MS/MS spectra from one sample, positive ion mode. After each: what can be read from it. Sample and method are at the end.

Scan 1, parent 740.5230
m/z 599.5032 → 100 <C39H67O4+ (loss of C2H8NO4P)> | 600.5061 → 49 | 313.2740 → 46 <C19H37O3+> | 314.2780 → 12 | 601.5117 → 9 | 330.2809 → 8 | 203.1796 → 8 <C15H23+> | 239.2375 → 6 <C16H31O+> | 105.0706 → 4 <C8H9+>
Interpretation: [M+H]+ of PE 36:4, C41H74NO8P (rule-based lipid annotation). RT 9.5 min.

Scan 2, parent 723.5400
m/z 540.4743 → 100 <C34H63NNaO2+ (loss of C5H14NO4P)> | 664.4679 → 89 <C36H68NNaO6P+ (loss of C3H9N)> | 723.5424 → 54 <C39H77N2NaO6P+ precursor> | 184.0729 → 45 | 541.4811 → 41 | 665.4727 → 34 | 146.9808 → 19 | 666.4752 → 13 | 86.0982 → 9 | 542.4904 → 6 <C34H65NNaO2+ (loss of C5H12NO4P)> | 518.4949 → 5 <C34H64NO2+> | 500.4768 → 4
Interpretation: Ion C39H77N2NaO6P+, likely [M+Na]+ of C39H77N2O6P; structure open. RT 8.7 min.

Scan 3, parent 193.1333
m/z 164.1066 → 100 <C10H14NO+ (loss of CH3N)> | 150.0909 → 34 <C9H12NO+ (loss of C2H5N)> | 165.1111 → 13 | 193.1360 → 13 | 136.1133 → 11 | 176.1074 → 9 <C11H14NO+ (loss of NH3)> | 148.1127 → 8 <C10H14N+ (loss of CH3NO)> | 135.0440 → 8 | 148.0750 → 5 <C9H10NO+ (loss of C2H7N)> | 105.0702 → 4 <C8H9+ (loss of C3H8N2O)>
Interpretation: Ion C11H17N2O+, likely [M+H]+ of C11H16N2O; structure open. RT 4.1 min.

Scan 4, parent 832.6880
m/z 652.6227 → 100 <C41H82NO4+ (loss of C6H12O6)> | 282.2797 → 49 <C18H36NO+> | 653.6281 → 47 | 670.6366 → 46 <C41H84NO5+ (loss of C6H10O5)> | 671.6406 → 28 | 634.6122 → 24 <C41H80NO3+ (loss of C6H14O7)> | 184.0722 → 18 <C9H12O4+•> | 300.2904 → 17 <C18H38NO2+> | 283.2805 → 14 | 370.3660 → 10 | 654.6387 → 10 <C41H84NO4+ (loss of C6H10O6)> | 349.2083 → 9 | 650.6143 → 9 | 672.6364 → 9 | 264.2664 → 8 | 265.2538 → 6 <C18H33O+> | 616.6001 → 6 | 252.2668 → 5 | 185.0770 → 4
Interpretation: Ion C47H94NO10+, likely [M+H]+ of C47H93NO10; structure open. RT 8.1 min.

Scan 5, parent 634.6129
m/z 264.2687 → 100 <C18H34N+> | 226.9515 → 35 | 282.2794 → 21 <C18H36NO+> | 265.2712 → 19 | 158.9641 → 14 | 252.2702 → 9 | 616.6021 → 7 <C41H78NO2+ (loss of H2O)> | 90.9763 → 5 | 250.2548 → 4
Interpretation: Head-group and chain ions give ceramide: Cer 18:1;O2/23:1, C41H79NO3, [M+H]+. RT 11.3 min.

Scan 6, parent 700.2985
m/z 245.0775 → 100 | 172.0600 → 94 | 287.0877 → 71 | 256.1649 → 50 | 416.1305 → 46 | 144.0652 → 31 | 102.0554 → 27 | 185.1281 → 23 | 86.0966 → 23 <C5H12N+> | 426.1533 → 22 | 217.0826 → 20 | 355.2339 → 18 | 185.1658 → 17 <C10H21N2O+> | 529.2175 → 16 | 171.1491 → 16 <C9H19N2O+> | 211.1433 → 15 | 201.1227 → 13 | 157.1345 → 13 <C8H17N2O+> | 327.2402 → 12 | 284.2003 → 12 | 417.1312 → 12 | 257.1670 → 12
Interpretation: Formula C34H41F3N7O4P ([M+H]+), rings plus double bonds: 17. No structure assigned. RT 4.4 min.

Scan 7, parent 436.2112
m/z 162.0216 → 100 <C5H8NO3S+> | 187.1146 → 40 <C10H19OS+> | 144.0108 → 32 <C5H6NO2S+> | 116.0168 → 30 <C4H6NOS+> | 290.1413 → 11 | 111.1166 → 8 <C8H15+> | 361.1806 → 6 <C16H29N2O5S+ (loss of C2H5NO2)> | 343.1671 → 6 | 163.0246 → 5 | 164.0181 → 5 | 188.1184 → 4 | 86.0962 → 4 <C5H12N+> | 129.1028 → 4 <C6H13N2O+> | 142.0337 → 4 | 130.0506 → 4 <C5H8NO3+>
Interpretation: Ion C18H34N3O7S+, likely [M+H]+ of C18H33N3O7S; structure open. RT 4.3 min.
Candidates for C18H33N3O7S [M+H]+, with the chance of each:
- NC(CCC(=O)NC(CSCCCCCCCCO)C(=O)NCC(=O)O)C(=O)O (in silico), p=0.15
- CCCCCC(CCO)SCC(NC(=O)CCC(N)C(=O)O)C(=O)NCC(=O)O (in silico), p=0.03
- other, p=0.82

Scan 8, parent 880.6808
m/z 880.6816 → 100 <C51H95NO8P+ precursor> | 184.0743 → 4 <C5H15NO4P+> | 216.9170 → 2 | 158.9652 → 2 | 226.9524 → 2 | 704.6509 → 2 | 218.9218 → 2
Interpretation: Precursor ion composition C51H95NO8P+; no structure assigned. RT 10.2 min.

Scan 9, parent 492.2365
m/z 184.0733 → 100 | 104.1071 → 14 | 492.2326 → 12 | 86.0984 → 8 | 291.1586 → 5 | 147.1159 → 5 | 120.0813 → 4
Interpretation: Unassigned. RT 4.7 min.

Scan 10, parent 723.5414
m/z 540.4772 → 100 | 664.4689 → 100 <C36H68NNaO6P+ (loss of C3H9N)> | 723.5406 → 41 <C39H77N2NaO6P+ precursor> | 541.4810 → 37 | 665.4673 → 34 | 184.0742 → 33 | 146.9822 → 26 <C2H5NaO4P+> | 359.2590 → 23 | 666.4779 → 12 | 542.4794 → 11 | 364.2614 → 9 | 184.8880 → 7 | 86.0971 → 7 <C5H12N+> | 282.2799 → 7 <C18H36NO+> | 310.3083 → 6 | 390.2352 → 5 | 365.2650 → 5 | 185.1346 → 5 | 518.4970 → 4 | 266.2870 → 4
Interpretation: Ion C39H77N2NaO6P+, likely [M+Na]+ of C39H77N2O6P; structure open. RT 9.2 min.

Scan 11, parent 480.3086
m/z 339.2896 → 100 <C21H39O3+ (loss of C2H8NO4P)> | 340.2926 → 27 | 184.0741 → 21 <C5H15NO4P+> | 308.2963 → 21 | 421.2133 → 17 | 167.9817 → 12 | 265.2511 → 9 | 135.1166 → 7 <C10H15+> | 155.0104 → 7 <C3H8O5P+> | 125.0000 → 6 <C2H6O4P+> | 83.0862 → 6 <C6H11+> | 104.1065 → 6 <C5H14NO+> | 173.0236 → 5 | 422.2121 → 4 | 249.1817 → 4 | 439.2209 → 4
Interpretation: Ion formula C23H47NO7P+; adduct and structure open. RT 6.7 min.

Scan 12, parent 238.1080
m/z 120.0809 → 100 <C8H10N+ phenylalanine immonium> | 103.0545 → 19 <C8H7+ (loss of C4H9NO4)> | 121.0834 → 13
Interpretation: [M+H]+ of C12H15NO4: N-lactoyl-phenylalanine, CC(O)C(=O)NC(Cc1ccccc1)C(=O)O. RT 4.2 min.
Candidates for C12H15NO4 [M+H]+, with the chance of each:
- N-lactoyl-phenylalanine, CC(O)C(=O)NC(Cc1ccccc1)C(=O)O, p=0.93
- other, p=0.07

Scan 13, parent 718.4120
m/z 472.2774 → 100 <C21H38N5O7+> | 298.1764 → 74 <C14H24N3O4+> | 280.1644 → 68 <C12H20N6O2+•> | 397.2444 → 52 | 185.0918 → 52 <C8H13N2O3+> | 473.2793 → 33 | 167.0807 → 28 | 247.1432 → 26 <C12H17N5O+•> | 219.1495 → 24 <C13H19N2O+> | 544.3105 → 23 <C23H42N7O8+ (loss of C12H14O)> | 526.2971 → 23 | 369.2519 → 22 | 643.3853 → 19 | 299.1795 → 19 | 413.2174 → 17 | 718.4146 → 16 <C35H56N7O9+ precursor> | 86.0975 → 15 | 398.2455 → 13 | 120.0816 → 13 <C8H10N+> | 270.1817 → 13 <C13H24N3O3+> | 157.0974 → 12 <C7H13N2O2+> | 175.1076 → 11 <C7H15N2O3+>
Interpretation: Ion C35H56N7O9+, likely [M+H]+ of C35H55N7O9; structure open. Class: Polypeptides. RT 4.3 min.
Candidates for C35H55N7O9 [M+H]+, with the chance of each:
- CC(C)CC(NC(=O)C(CO)NC(=O)C1CCCN1C(=O)C(Cc1ccccc1)NC(=O)C(N)C(C)C)C(=O)NC(C(=O)NCC(=O)O)C(C)C (in silico), p=0.14
- other, p=0.86

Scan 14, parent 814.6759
m/z 264.2688 → 100 <C18H34N+> | 616.6033 → 34 <C41H78NO2+ (loss of C6H14O7)> | 634.6144 → 24 <C41H80NO3+ (loss of C6H12O6)> | 252.2681 → 21 <C17H34N+> | 265.2713 → 21 | 617.6077 → 18 | 282.2796 → 15 <C18H36NO+> | 618.6131 → 13 | 796.6655 → 12 <C47H90NO8+ (loss of H2O)> | 604.6036 → 11 <C40H78NO2+> | 635.6163 → 10 | 636.6263 → 9 | 184.0733 → 8 | 797.6669 → 6 | 370.3711 → 5 | 654.6388 → 5 <C41H84NO4+ (loss of C6H8O5)>
Interpretation: Ion C47H92NO9+, likely [M+H]+ of C47H91NO9; structure open. RT 9.6 min.

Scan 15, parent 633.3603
m/z 314.1508 → 100 <C17H20N3O3+> | 332.1598 → 88 | 185.0923 → 54 <C8H13N2O3+> | 245.1288 → 51 <C14H17N2O2+> | 298.1769 → 47 <C14H24N3O4+> | 217.1338 → 46 <C13H17N2O+> | 417.2500 → 45 | 633.3607 → 42 <C31H49N6O8+ precursor> | 280.1641 → 38 | 427.2340 → 37 | 120.0805 → 36 <C8H10N+> | 167.0809 → 32 <C8H11N2O2+> | 445.2453 → 28 <C23H33N4O5+ (loss of C8H16N2O3)> | 544.3116 → 27 | 397.2423 → 24 | 516.3210 → 24 | 399.2388 → 22 | 189.1240 → 20 <C8H17N2O3+> | 369.2505 → 17 <C18H33N4O4+> | 86.0969 → 17 <C5H12N+> | 333.1658 → 14 | 185.1644 → 13 <C10H21N2O+>
Interpretation: Ion C31H49N6O8+, likely [M+H]+ of C31H48N6O8; structure open. Class: Polypeptides. RT 4.4 min.

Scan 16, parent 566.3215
m/z 184.0732 → 100 | 146.9818 → 27 <C2H5NaO4P+> | 507.2481 → 24 <C25H41NaO7P+ (loss of C3H9N)> | 566.3217 → 8 <C28H50NNaO7P+ precursor> | 508.2520 → 8 | 361.2744 → 7 <C23H37O3+> | 383.2560 → 7 | 185.0765 → 4 | 86.0970 → 4 <C5H12N+>
Interpretation: Ion formula C28H50NNaO7P+; adduct and structure open. RT 6.3 min.

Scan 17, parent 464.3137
m/z 292.2998 → 100 <C20H38N+ (loss of C3H9O6P)> | 310.3100 → 41 <C20H40NO+ (loss of C3H7O5P)> | 293.3047 → 36 | 464.3138 → 20 <C23H47NO6P+ precursor> | 390.2787 → 12 | 155.0090 → 10 | 311.3105 → 10 | 327.2904 → 8 <C20H39O3+ (loss of C3H8NO3P)> | 95.0848 → 8 <C7H11+> | 446.3011 → 7 | 98.9851 → 5 <H4O4P+>
Interpretation: Ion C23H47NO6P+, likely [M+H]+ of C23H46NO6P; structure open. RT 6.8 min.
Candidates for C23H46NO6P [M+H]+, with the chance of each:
- CCCCCC=CCC=CCCCCCCCCNCCOP(=O)(O)OCC(O)CO (in silico), p=0.14
- other, p=0.86

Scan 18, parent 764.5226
m/z 623.5035 → 100 <C41H67O4+ (loss of C2H8NO4P)> | 624.5078 → 49 | 625.5164 → 11 | 184.0726 → 9 <C5H15NO4P+> | 239.2354 → 6 | 282.2787 → 6 <C18H36NO+> | 131.0856 → 5 <C10H11+> | 354.2808 → 5 | 95.0858 → 4 <C7H11+> | 143.0844 → 4
Interpretation: Ion formula C43H75NO8P+; adduct and structure open. RT 9.0 min.

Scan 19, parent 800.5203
m/z 617.4558 → 100 | 800.5211 → 60 <C44H76NNaO8P+ precursor> | 146.9823 → 55 <C2H5NaO4P+> | 741.4490 → 49 <C41H67NaO8P+ (loss of C3H9N)> | 618.4550 → 41 | 742.4525 → 37 | 184.0740 → 33 | 264.2691 → 33 <C18H34N+> | 595.4724 → 14 <C39H63O4+> | 602.5865 → 11 | 620.5950 → 10 | 265.2710 → 10 | 311.2600 → 10 | 619.4564 → 9 | 603.5887 → 7 | 86.0982 → 7 | 284.0026 → 6 | 743.4569 → 6 | 782.6503 → 6 | 487.2259 → 5 | 252.2711 → 5 | 356.3522 → 5 <C22H46NO2+>
Interpretation: Ion C44H76NNaO8P+, likely [M+Na]+ of C44H76NO8P; structure open. Class: Glycerophospholipids. RT 8.7 min.

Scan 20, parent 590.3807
m/z 184.0731 → 100 <C5H15NO4P+> | 104.1075 → 33 <C5H14NO+> | 590.3827 → 29 <C30H57NO8P+ precursor> | 535.2834 → 14 | 86.0969 → 6 <C5H12N+> | 572.3663 → 6 | 185.0797 → 5
Interpretation: Ion C30H57NO8P+, likely [M+H]+ of C30H56NO8P; structure open. Class: Glycerophospholipids. RT 7.0 min.
Candidates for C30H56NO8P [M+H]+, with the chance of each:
- CCCCCc1oc(CCCCCCCCCCC(=O)OCC(O)COP(=O)([O-])OCC[N+](C)(C)C)c(C)c1C (in silico), p=0.13
- CCCCCc1oc(CCCCCCCCCCC(=O)OC(CO)COP(=O)([O-])OCC[N+](C)(C)C)c(C)c1C (in silico), p=0.07
- other, p=0.80

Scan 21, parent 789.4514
m/z 472.2767 → 100 <C21H38N5O7+> | 298.1752 → 71 <C12H22N6O3+•> | 280.1660 → 45 <C14H22N3O3+> | 619.3494 → 42 | 397.2425 → 37 | 789.4450 → 37 <C38H61N8O10+ precursor> | 597.3392 → 36 | 120.0807 → 34 <C8H10N+> | 185.0943 → 34 <C11H11N3+•> | 714.4233 → 33 | 615.3507 → 27 <C31H47N6O7+ (loss of C7H14N2O3)> | 473.2800 → 27 | 171.1129 → 26 <C8H15N2O2+> | 314.1488 → 25 <C15H18N6O2+•> | 299.1814 → 21 | 484.2497 → 21 | 427.2365 → 20 <C24H27N8+> | 415.2332 → 18 | 318.1799 → 18 | 86.0972 → 16 <C5H12N+> | 616.3506 → 16 | 213.1600 → 15 <C11H21N2O2+>
Interpretation: Ion C38H61N8O10+, likely [M+H]+ of C38H60N8O10; structure open. RT 4.4 min.

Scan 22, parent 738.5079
m/z 597.4877 → 100 <C39H65O4+ (loss of C2H8NO4P)> | 598.4915 → 48 | 313.2762 → 38 <C22H35N+•> | 184.0746 → 15 | 239.2372 → 14 <C16H31O+> | 328.2657 → 10 | 599.4928 → 8 | 667.5337 → 7 | 349.2140 → 6 <C17H34O5P+> | 668.5301 → 6 | 282.2755 → 6 | 81.0692 → 6 <C6H9+> | 137.0542 → 6 | 735.5236 → 5 | 131.0842 → 5
Interpretation: Formula only (level 4): ion C41H73NO8P+; adduct uncertain. RT 8.3 min.

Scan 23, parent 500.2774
m/z 359.2574 → 100 <C23H35O3+ (loss of C2H8NO4P)> | 328.2632 → 31 <C22H34NO+ (loss of C3H9O6P)> | 131.0855 → 29 <C10H11+> | 133.1007 → 19 <C10H13+> | 360.2605 → 19 | 201.1621 → 18 | 129.0542 → 16 <C6H9O3+> | 117.0709 → 16 <C9H9+> | 119.0861 → 15 <C9H11+> | 159.1159 → 14 | 145.1012 → 14 <C11H13+> | 91.0532 → 12 | 329.2681 → 10 | 93.0705 → 10 <C7H9+> | 107.0862 → 10 <C8H11+> | 79.0550 → 10 <C6H7+> | 121.1013 → 9 <C9H13+> | 98.9840 → 9 <H4O4P+> | 147.1162 → 9 <C11H15+> | 95.0866 → 9 <C7H11+> | 81.0711 → 8 | 143.0869 → 8
Interpretation: Ion formula C25H43NO7P+; adduct and structure open. RT 6.1 min.

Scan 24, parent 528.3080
m/z 387.2891 → 100 <C25H39O3+ (loss of C2H8NO4P)> | 471.2483 → 84 | 388.2928 → 29 | 104.1073 → 29 <C5H14NO+> | 146.9814 → 18 | 325.2743 → 18 <C20H37O3+> | 356.2950 → 16 <C24H38NO+ (loss of C3H9O6P)> | 472.2514 → 13 | 131.0851 → 11 <C10H11+> | 385.2748 → 11 <C25H37O3+ (loss of C2H10NO4P)> | 105.0706 → 9 <C8H9+> | 133.1017 → 9 <C10H13+> | 145.1003 → 8 | 91.0544 → 8 <C7H7+> | 93.0703 → 8 <C7H9+> | 81.0704 → 7 <C6H9+> | 121.1021 → 7 <C9H13+> | 119.0855 → 7 <C9H11+> | 171.1159 → 7 | 95.0859 → 6 <C7H11+> | 86.0974 → 6 <C5H12N+> | 107.0859 → 6 <C8H11+>
Interpretation: Ion formula C27H47NO7P+; adduct and structure open. RT 6.5 min.

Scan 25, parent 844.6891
m/z 664.6243 → 100 <C42H82NO4+ (loss of C6H12O6)> | 682.6352 → 68 <C42H84NO5+ (loss of C6H10O5)> | 665.6271 → 58 | 308.2963 → 53 | 683.6417 → 36 | 326.3069 → 26 | 184.0737 → 25 <C9H12O4+•> | 680.6536 → 20 <C43H86NO4+ (loss of C5H8O6)> | 662.6478 → 20 | 646.6106 → 19 | 290.2844 → 13 <C20H36N+> | 663.6420 → 13 | 300.2896 → 12 <C18H38NO2+> | 666.6331 → 11 | 282.2784 → 10 | 309.2997 → 9 | 647.6245 → 8 | 684.6302 → 8 <C45H82NO3+ (loss of C3H12O7)> | 681.6547 → 6 | 278.2849 → 6 <C19H36N+> | 356.3538 → 6 <C22H46NO2+> | 667.4609 → 5
Interpretation: Ion C48H94NO10+, likely [M+H]+ of C48H93NO10; structure open. Class: Sphingolipids. RT 8.8 min.

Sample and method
Organism or sample type: Kyphosus vaigiensis
Acquired on: maXis
Study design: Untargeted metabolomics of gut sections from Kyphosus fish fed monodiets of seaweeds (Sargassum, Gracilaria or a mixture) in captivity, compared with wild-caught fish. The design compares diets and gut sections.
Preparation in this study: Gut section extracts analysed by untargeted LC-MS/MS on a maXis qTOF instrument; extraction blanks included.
Material: pyloric caeca
Treatment: mixed Sargassum and Gracilaria diet
Setting: farmed
Dataset: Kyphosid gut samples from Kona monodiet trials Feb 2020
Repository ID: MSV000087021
